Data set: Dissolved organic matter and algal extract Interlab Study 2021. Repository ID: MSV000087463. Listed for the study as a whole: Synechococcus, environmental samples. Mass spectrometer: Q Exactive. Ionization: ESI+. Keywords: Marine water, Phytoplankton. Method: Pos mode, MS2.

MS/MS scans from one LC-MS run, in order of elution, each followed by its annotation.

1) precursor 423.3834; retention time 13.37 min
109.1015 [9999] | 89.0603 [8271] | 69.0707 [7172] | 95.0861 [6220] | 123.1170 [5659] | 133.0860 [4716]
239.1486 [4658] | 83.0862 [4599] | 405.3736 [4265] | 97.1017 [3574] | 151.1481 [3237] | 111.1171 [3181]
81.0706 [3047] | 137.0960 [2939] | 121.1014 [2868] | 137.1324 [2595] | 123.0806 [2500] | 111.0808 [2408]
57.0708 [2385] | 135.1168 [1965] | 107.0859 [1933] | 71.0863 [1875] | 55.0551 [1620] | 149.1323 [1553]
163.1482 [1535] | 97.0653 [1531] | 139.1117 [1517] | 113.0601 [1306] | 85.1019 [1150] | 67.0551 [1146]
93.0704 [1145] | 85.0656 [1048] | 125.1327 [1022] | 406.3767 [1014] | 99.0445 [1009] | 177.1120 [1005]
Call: Likely formula C27H50O3 ([M+H]+, ion C27H51O3+). (p = 0.90).
Annotated peaks: 55.0551 C4H7+ | 57.0708 C4H9+ | 67.0551 C5H7+ | 69.0707 C5H9+ | 71.0863 C5H11+ | 81.0706 C6H9+ | 83.0862 C6H11+ | 85.0656 C5H9O+ | 85.1019 C6H13+ | 93.0704 C7H9+ | 95.0861 C7H11+ | 97.0653 C6H9O+ | 97.1017 C7H13+ | 99.0445 C5H7O2+ | 107.0859 C8H11+ | 109.1015 C8H13+ | 111.0808 C7H11O+ | 111.1171 C8H15+ | 113.0601 C6H9O2+ | 123.1170 C9H15+ | 125.1327 C9H17+ | 135.1168 C10H15+ | 137.0960 C9H13O+ | 137.1324 C10H17+ | 139.1117 C9H15O+ | 163.1482 C12H19+ | 405.3736 C27H49O2+ loss of H2O

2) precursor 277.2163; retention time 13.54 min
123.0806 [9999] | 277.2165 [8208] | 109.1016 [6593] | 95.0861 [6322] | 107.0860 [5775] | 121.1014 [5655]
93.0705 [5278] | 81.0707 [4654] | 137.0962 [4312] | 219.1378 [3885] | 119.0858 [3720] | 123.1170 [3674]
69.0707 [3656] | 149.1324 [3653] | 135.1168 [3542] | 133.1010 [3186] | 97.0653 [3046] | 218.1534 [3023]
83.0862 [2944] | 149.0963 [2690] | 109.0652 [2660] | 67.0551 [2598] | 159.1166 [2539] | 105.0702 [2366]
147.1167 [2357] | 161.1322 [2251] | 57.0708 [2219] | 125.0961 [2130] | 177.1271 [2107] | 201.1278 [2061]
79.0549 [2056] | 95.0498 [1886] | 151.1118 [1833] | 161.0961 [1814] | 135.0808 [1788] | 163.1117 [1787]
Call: Composition C18H29O2+; not identified further. (p = 1.00).
Annotated peaks: 57.0708 C4H9+ | 67.0551 C5H7+ | 69.0707 C5H9+ | 79.0549 C6H7+ | 81.0707 C6H9+ | 83.0862 C6H11+ | 93.0705 C7H9+ | 95.0498 C6H7O+ | 95.0861 C7H11+ | 97.0653 C6H9O+ | 105.0702 C8H9+ | 107.0860 C8H11+ | 109.0652 C7H9O+ | 109.1016 C8H13+ | 119.0858 C9H11+ | 123.1170 C9H15+ | 125.0961 C8H13O+ | 135.1168 C10H15+ | 137.0962 C9H13O+ | 149.0963 C10H13O+ | 149.1324 C11H17+ | 151.1118 C10H15O+ | 277.2165 C18H29O2+ (precursor)

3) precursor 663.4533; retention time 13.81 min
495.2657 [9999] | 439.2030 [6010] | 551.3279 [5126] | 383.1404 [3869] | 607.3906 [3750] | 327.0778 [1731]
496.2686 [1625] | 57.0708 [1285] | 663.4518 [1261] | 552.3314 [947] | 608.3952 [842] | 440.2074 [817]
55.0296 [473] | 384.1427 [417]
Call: No annotation.

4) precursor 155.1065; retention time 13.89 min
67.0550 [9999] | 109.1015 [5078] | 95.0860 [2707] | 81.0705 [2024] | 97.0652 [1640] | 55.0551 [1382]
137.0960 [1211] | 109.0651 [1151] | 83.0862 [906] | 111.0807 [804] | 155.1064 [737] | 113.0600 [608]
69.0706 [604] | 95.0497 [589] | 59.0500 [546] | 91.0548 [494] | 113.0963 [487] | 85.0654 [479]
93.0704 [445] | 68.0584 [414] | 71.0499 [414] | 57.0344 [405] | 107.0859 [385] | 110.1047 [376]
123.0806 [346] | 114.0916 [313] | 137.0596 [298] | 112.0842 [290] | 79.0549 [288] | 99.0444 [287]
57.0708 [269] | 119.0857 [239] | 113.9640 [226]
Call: Composition C9H15O2+; not identified further. (p = 1.00).
Annotated peaks: 55.0551 C4H7+ | 57.0344 C3H5O+ loss of C6H10O | 59.0500 C3H7O+ loss of C6H8O | 67.0550 C5H7+ loss of C4H8O2 | 69.0706 C5H9+ loss of C4H6O2 | 71.0499 C4H7O+ loss of C5H8O | 81.0705 C6H9+ loss of C3H6O2 | 83.0862 C6H11+ loss of C3H4O2 | 85.0654 C5H9O+ loss of C4H6O | 91.0548 C7H7+ loss of C2H8O2 | 93.0704 C7H9+ loss of C2H6O2 | 95.0497 C6H7O+ loss of C3H8O | 95.0860 C7H11+ loss of C2H4O2 | 97.0652 C6H9O+ loss of C3H6O | 109.0651 C7H9O+ loss of C2H6O | 109.1015 C8H13+ loss of CH2O2 | 111.0807 C7H11O+ loss of C2H4O | 113.0600 C6H9O2+ loss of C3H6 | 113.0963 C7H13O+ loss of C2H2O | 137.0960 C9H13O+ loss of H2O | 155.1064 C9H15O2+ (precursor)

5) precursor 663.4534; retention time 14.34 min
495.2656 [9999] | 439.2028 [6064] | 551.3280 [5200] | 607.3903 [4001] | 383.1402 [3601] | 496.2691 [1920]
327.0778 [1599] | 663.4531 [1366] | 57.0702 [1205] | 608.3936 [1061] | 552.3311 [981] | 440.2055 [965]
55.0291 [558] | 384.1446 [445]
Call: Unknown.

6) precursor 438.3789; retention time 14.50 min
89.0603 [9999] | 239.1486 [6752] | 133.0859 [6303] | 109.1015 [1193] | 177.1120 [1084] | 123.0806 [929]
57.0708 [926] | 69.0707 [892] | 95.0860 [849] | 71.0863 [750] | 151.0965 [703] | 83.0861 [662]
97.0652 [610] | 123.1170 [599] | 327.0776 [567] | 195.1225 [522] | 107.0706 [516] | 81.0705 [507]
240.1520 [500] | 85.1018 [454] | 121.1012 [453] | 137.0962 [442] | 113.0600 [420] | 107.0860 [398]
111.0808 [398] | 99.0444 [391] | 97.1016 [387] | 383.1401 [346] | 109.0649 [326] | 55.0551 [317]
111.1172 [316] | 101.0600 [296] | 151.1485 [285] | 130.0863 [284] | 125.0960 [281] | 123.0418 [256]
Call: Likely formula C23H48O6 ([M+NH4]+, ion C23H52NO6+). Class: Organooxygen compounds. (p = 0.91).
Ranked candidates for C23H48O6 [M+NH4]+: 2-[2-[2-[2-(2-tridecoxyethoxy)ethoxy]ethoxy]ethoxy]ethanol, CCCCCCCCCCCCCOCCOCCOCCOCCOCCO (0.30) | none of these (0.70)
Annotated peaks: 57.0708 C4H9+ | 69.0707 C5H9+ | 71.0863 C5H11+ | 81.0705 C6H9+ | 83.0861 C6H11+ | 85.1018 C6H13+ | 95.0860 C7H11+ | 97.0652 C6H9O+ | 107.0706 C4H11O3+ | 109.1015 C8H13+ | 113.0600 C6H9O2+ | 123.1170 C9H15+ | 137.0962 C9H13O+ | 151.0965 C6H15O4+

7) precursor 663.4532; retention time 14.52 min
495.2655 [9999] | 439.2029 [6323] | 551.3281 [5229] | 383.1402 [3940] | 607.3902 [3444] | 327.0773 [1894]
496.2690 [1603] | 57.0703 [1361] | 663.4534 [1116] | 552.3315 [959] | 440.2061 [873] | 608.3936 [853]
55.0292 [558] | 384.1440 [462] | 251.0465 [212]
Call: Unassigned.

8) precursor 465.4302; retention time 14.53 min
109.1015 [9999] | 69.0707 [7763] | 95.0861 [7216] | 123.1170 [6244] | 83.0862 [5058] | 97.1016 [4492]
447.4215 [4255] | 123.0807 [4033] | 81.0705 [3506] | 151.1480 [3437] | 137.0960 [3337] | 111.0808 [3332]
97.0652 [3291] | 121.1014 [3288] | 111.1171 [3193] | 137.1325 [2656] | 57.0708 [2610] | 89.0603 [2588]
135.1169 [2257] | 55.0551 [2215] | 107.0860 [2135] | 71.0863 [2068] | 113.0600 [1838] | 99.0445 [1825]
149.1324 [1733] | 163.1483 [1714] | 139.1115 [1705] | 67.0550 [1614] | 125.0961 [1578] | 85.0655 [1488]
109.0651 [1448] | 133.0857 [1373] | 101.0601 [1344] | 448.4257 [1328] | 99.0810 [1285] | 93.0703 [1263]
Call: Composition C30H57O3+; not identified further. Class: Fatty Acyls. (p = 0.97).
Annotated peaks: 55.0551 C4H7+ | 57.0708 C4H9+ | 67.0550 C5H7+ | 69.0707 C5H9+ | 71.0863 C5H11+ | 81.0705 C6H9+ | 83.0862 C6H11+ | 85.0655 C5H9O+ | 93.0703 C7H9+ | 95.0861 C7H11+ | 97.0652 C6H9O+ | 97.1016 C7H13+ | 99.0445 C5H7O2+ | 99.0810 C6H11O+ | 101.0601 C5H9O2+ | 107.0860 C8H11+ | 109.0651 C7H9O+ | 109.1015 C8H13+ | 111.0808 C7H11O+ | 111.1171 C8H15+ | 113.0600 C6H9O2+ | 123.1170 C9H15+ | 125.0961 C8H13O+ | 135.1169 C10H15+ | 137.0960 C9H13O+ | 137.1325 C10H17+ | 149.1324 C11H17+ | 163.1483 C12H19+ | 447.4215 C30H55O2+ loss of H2O

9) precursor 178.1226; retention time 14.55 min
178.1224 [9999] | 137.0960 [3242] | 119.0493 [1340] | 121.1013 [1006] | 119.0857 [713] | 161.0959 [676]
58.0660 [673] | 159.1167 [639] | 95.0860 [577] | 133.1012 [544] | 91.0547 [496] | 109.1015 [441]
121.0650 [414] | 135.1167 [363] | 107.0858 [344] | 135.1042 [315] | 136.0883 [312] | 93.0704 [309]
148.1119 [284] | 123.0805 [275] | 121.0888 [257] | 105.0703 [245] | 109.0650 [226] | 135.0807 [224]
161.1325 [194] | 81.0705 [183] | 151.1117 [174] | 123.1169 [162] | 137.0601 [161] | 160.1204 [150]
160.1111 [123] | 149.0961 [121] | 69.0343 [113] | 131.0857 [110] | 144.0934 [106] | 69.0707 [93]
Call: Composition C11H16NO+; not identified further. (p = 0.98).
Annotated peaks: 58.0660 C3H8N+ | 81.0705 C6H9+ loss of C5H7NO | 91.0547 C7H7+ loss of C4H9NO | 93.0704 C7H9+ loss of C4H7NO | 95.0860 C7H11+ loss of C4H5NO | 105.0703 C8H9+ loss of C3H7NO | 107.0858 C8H11+ loss of C3H5NO | 109.0650 C7H9O+ loss of C4H7N | 109.1015 C8H13+ loss of C3H3NO | 119.0493 C8H7O+ loss of C3H9N | 119.0857 C9H11+ loss of C2H5NO | 121.0650 C8H9O+ loss of C3H7N | 123.1169 C9H15+ loss of C2HNO | 137.0960 C9H13O+ loss of C2H3N | 178.1224 C11H16NO+ (precursor)

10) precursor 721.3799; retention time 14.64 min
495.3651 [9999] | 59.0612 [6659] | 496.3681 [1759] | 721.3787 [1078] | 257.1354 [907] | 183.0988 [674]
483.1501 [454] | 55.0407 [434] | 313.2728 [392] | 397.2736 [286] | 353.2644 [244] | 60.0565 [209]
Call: No confident match or formula.

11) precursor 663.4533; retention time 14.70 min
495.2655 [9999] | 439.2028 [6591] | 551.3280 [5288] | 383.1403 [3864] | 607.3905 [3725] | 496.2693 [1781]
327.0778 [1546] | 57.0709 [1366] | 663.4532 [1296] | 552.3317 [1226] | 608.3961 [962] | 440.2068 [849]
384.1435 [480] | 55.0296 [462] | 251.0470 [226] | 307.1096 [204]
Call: Unassigned.

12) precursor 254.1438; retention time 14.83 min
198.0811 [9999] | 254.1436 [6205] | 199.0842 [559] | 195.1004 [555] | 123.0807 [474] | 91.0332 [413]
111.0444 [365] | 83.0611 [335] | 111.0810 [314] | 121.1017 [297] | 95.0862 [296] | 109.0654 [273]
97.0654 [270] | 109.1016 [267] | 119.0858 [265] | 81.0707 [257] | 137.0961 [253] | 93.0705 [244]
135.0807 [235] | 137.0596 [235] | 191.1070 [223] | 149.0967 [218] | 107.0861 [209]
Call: Level 3: C11H19N5S | [M+H]+ | Irgarol or isomer | CSc1nc(NC2CC2)nc(NC(C)(C)C)n1.
Annotated peaks: 83.0611 C4H7N2+ | 91.0332 C2H7N2S+ | 198.0811 C7H12N5S+ loss of C4H8 | 254.1436 C11H20N5S+ (precursor)
